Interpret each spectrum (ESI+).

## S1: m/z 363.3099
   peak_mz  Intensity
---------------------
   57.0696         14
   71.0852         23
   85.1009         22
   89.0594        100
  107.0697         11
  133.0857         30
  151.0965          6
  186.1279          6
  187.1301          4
Level 3: C20H42O5 | [M+H]+ | 3,6,9,12-Tetraoxatetracosan-1-ol or isomer | CCCCCCCCCCCCOCCOCCOCCOCCO Chain, branch and double-bond positions are not determined. It comes off at 1191 s.
Annotated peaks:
57.0696: C4H9+
71.0852: C5H11+
85.1009: C6H13+
107.0697: C4H11O3+
151.0965: C6H15O4+

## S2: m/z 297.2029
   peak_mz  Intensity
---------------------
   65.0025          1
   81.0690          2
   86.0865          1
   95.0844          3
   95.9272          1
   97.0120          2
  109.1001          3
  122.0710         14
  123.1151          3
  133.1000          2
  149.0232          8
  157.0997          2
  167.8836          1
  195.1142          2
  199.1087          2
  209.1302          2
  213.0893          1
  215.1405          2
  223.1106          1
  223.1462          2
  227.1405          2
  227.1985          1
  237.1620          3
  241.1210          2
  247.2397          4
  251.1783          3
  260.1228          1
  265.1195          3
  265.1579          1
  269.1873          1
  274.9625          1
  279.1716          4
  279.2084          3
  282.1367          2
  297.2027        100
Unknown. It comes off at 1194 s.

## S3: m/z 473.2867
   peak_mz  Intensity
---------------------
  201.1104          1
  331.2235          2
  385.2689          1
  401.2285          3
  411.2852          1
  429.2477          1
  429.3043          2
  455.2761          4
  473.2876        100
Ion C26H42NaO6+, likely [M+Na]+ of C26H42O6; structure open. It comes off at 1176 s.
Annotated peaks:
331.2235: C19H32NaO3+
401.2285: C22H34NaO5+ (loss of C4H8O)
411.2852: C25H40NaO3+ (loss of CH2O3)
455.2761: C26H40NaO5+ (loss of H2O)
473.2876: precursor
Possible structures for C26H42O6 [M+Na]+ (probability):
CCCC1(C)CC2OC(=O)C=CC(C)CC3(O)OC(CC3(C)O)C(C)C=C(C)CCC2O1, p=0.12
CCCC1(C)CC2OC(=O)C=CC(C)CC(=O)C(C)(O)CC(O)C(C)C=C(C)CCC2O1, p=0.07
none of these, p=0.81

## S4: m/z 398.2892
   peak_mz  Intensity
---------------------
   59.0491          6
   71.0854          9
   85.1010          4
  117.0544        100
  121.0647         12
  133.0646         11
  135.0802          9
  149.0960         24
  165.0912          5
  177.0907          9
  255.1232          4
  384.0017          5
Ion C22H40NO5+, likely [M+NH4]+ of C22H36O5; structure open. It comes off at 1237 s.
Annotated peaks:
59.0491: C3H7O+
71.0854: C5H11+
85.1010: C6H13+
117.0544: C5H9O3+
121.0647: C8H9O+
133.0646: C9H9O+
135.0802: C9H11O+
149.0960: C10H13O+
165.0912: C10H13O2+
177.0907: C11H13O2+

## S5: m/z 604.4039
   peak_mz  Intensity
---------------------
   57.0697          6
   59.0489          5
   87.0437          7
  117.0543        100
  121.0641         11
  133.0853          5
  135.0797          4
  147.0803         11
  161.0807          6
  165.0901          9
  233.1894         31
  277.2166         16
Ion C31H58NO10+, likely [M+NH4]+ of C31H54O10; structure open. Likely class: Benzene and substituted derivatives. It comes off at 1178 s.
Annotated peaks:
57.0697: C4H9+
59.0489: C3H7O+
87.0437: C4H7O2+
117.0543: C5H9O3+
121.0641: C8H9O+
133.0853: C6H13O3+
135.0797: C9H11O+
147.0803: C10H11O+
161.0807: C7H13O4+
165.0901: C10H13O2+
233.1894: C16H25O+
Possible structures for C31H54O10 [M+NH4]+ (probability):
COC(=O)COCCOCCOCCOCCOCCOCCOCCOc1ccc(C(C)(C)CC(C)(C)C)cc1 (in silico), p=0.17
CCCCCCCCc1ccc(OCCOCCOCCOCCOCCOCCOCCOCC(=O)OC)cc1, p=0.10
none of these, p=0.73

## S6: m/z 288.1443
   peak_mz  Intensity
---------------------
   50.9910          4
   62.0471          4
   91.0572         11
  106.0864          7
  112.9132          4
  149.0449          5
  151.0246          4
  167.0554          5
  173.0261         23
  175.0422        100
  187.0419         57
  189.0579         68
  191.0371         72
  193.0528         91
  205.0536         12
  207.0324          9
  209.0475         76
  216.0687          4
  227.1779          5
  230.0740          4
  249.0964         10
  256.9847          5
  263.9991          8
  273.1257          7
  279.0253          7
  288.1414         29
Not annotated. It comes off at 1239 s.

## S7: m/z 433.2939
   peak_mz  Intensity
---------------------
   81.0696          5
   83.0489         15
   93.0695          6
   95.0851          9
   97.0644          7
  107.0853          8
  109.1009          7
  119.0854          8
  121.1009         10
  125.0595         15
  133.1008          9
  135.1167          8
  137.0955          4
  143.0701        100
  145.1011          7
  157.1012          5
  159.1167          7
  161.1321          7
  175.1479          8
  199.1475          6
Composition C26H41O5+; not identified further. It comes off at 1185 s.
Annotated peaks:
81.0696: C6H9+
83.0489: C5H7O+
93.0695: C7H9+
95.0851: C7H11+
97.0644: C6H9O+
107.0853: C8H11+
109.1009: C8H13+
119.0854: C9H11+
121.1009: C9H13+
125.0595: C7H9O2+
133.1008: C10H13+
135.1167: C10H15+
137.0955: C9H13O+
143.0701: C7H11O3+
145.1011: C11H13+
157.1012: C12H13+
159.1167: C12H15+
161.1321: C12H17+
175.1479: C13H19+
199.1475: C15H19+

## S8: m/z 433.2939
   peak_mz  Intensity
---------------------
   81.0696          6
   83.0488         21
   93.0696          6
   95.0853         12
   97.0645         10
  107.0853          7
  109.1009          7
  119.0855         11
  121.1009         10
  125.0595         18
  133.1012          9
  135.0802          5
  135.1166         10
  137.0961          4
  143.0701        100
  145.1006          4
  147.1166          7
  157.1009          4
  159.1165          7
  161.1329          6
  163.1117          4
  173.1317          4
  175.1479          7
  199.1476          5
Composition C26H41O5+; not identified further. It comes off at 1198 s.
Annotated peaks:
81.0696: C6H9+
83.0488: C5H7O+
93.0696: C7H9+
95.0853: C7H11+
97.0645: C6H9O+
107.0853: C8H11+
109.1009: C8H13+
119.0855: C9H11+
121.1009: C9H13+
125.0595: C7H9O2+
133.1012: C10H13+
135.0802: C9H11O+
135.1166: C10H15+
137.0961: C9H13O+
143.0701: C7H11O3+
145.1006: C11H13+
147.1166: C11H15+
157.1009: C12H13+
159.1165: C12H15+
161.1329: C12H17+
163.1117: C11H15O+
173.1317: C13H17+
175.1479: C13H19+
199.1476: C15H19+

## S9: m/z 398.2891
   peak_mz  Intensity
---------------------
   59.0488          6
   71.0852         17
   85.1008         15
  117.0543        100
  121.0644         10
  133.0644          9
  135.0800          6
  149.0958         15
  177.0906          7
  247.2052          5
Composition C22H40NO5+; not identified further. Likely class: Phenol ethers. It comes off at 1226 s.
Annotated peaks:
59.0488: C3H7O+
71.0852: C5H11+
85.1008: C6H13+
117.0543: C5H9O3+
121.0644: C8H9O+
133.0644: C9H9O+
135.0800: C9H11O+
149.0958: C10H13O+
177.0906: C11H13O2+
247.2052: C17H27O+

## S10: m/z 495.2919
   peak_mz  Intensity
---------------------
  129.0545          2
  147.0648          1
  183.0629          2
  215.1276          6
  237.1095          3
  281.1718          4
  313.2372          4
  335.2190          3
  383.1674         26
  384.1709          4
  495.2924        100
Ion C25H44NaO8+, likely [M+Na]+ of C25H44O8; structure open. It comes off at 1232 s.
Annotated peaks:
129.0545: C6H9O3+
147.0648: C6H11O4+
183.0629: C7H12NaO4+
215.1276: C11H19O4+
237.1095: C11H18NaO4+
281.1718: C14H26NaO4+
313.2372: C18H33O4+
335.2190: C18H32NaO4+
383.1674: C17H28NaO8+
495.2924: precursor

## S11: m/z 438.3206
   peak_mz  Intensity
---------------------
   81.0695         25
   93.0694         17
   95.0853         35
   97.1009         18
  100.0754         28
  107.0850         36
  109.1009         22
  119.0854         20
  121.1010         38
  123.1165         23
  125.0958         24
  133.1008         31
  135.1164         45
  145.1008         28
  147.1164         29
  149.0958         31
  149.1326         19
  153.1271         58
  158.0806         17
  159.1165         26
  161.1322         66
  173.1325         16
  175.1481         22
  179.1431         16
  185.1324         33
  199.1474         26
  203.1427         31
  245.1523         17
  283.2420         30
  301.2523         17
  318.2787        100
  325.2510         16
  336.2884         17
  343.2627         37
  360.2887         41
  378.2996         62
Composition C25H44NO5+; not identified further. It comes off at 1186 s.
Annotated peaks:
81.0695: C6H9+
93.0694: C7H9+
95.0853: C7H11+
97.1009: C7H13+
100.0754: C5H10NO+
107.0850: C8H11+
109.1009: C8H13+
119.0854: C9H11+
121.1010: C9H13+
123.1165: C9H15+
125.0958: C8H13O+
133.1008: C10H13+
135.1164: C10H15+
145.1008: C11H13+
147.1164: C11H15+
149.0958: C10H13O+
149.1326: C11H17+
153.1271: C10H17O+
158.0806: C7H12NO3+
159.1165: C12H15+
161.1322: C12H17+
173.1325: C13H17+
175.1481: C13H19+
179.1431: C12H19O+
185.1324: C14H17+
199.1474: C15H19+
203.1427: C14H19O+
301.2523: C21H33O+
318.2787: C21H36NO+
325.2510: C23H33O+
336.2884: C21H38NO2+
343.2627: C23H35O2+ (loss of C2H9NO3)
360.2887: C23H38NO2+ (loss of C2H6O3)
378.2996: C23H40NO3+ (loss of C2H4O2)

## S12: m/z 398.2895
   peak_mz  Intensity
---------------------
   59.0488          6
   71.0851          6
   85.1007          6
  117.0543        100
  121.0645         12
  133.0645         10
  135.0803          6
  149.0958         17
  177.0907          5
Ion C22H40NO5+, likely [M+NH4]+ of C22H36O5; structure open. It comes off at 1235 s.
Annotated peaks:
59.0488: C3H7O+
71.0851: C5H11+
85.1007: C6H13+
117.0543: C5H9O3+
121.0645: C8H9O+
133.0645: C9H9O+
135.0803: C9H11O+
149.0958: C10H13O+
177.0907: C11H13O2+

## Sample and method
Source given for the study: environmental samples
Acquired on: Q Exactive
Preparation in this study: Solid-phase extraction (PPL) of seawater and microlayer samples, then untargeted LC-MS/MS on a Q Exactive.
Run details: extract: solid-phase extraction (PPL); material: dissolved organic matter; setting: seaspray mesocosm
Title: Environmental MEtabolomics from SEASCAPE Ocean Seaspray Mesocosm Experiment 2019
